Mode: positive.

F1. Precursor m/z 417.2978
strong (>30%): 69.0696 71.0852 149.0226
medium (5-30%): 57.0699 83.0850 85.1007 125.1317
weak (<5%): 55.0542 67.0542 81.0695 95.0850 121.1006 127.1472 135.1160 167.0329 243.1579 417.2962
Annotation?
Ion formula probably C26H41O4+. RT = 668 s

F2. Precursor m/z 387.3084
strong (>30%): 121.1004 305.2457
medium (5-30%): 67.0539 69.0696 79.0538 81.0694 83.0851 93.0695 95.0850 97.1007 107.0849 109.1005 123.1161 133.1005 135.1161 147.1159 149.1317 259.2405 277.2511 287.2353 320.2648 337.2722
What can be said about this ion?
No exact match. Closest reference: 13,14-dihydro Prostaglandin F1-alpha, CCCCCC(O)CCC1C(O)CC(O)C1CCCCCCC(=O)O ([M+H]+ 359.2792), shifted by +28.0313 (+C2H4). That gives C22H42O5 ([M+H]+). The scaffold is a hypothesis. RT = 668 s

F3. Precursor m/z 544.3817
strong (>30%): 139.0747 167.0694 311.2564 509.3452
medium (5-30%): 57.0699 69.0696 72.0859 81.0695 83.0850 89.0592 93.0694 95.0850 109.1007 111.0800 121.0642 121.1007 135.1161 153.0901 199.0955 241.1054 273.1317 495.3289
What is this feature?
Ion C29H54NO8+, likely [M+NH4]+ of C29H50O8; structure open. Class: Glycerolipids. RT = 668 s

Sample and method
Listed for the study as a whole: environmental samples, Synechococcus
Mass spectrometer: Q Exactive Plus
Preparation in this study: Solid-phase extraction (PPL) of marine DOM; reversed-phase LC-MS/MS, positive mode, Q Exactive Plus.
Study design: Interlaboratory comparison of LC-MS analysis of marine dissolved organic matter and algal extracts. Samples include an algal extract (A), a marine sample (M), and mixtures of the algal extract spiked into M at different amounts, run in triplicate.
Material: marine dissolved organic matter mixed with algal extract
Method: positive mode MS2, Q Exactive Plus
Data set: DOM Inter-Laboratory-LCMS-2021-Lab030
Tags: DOM, Interlab study
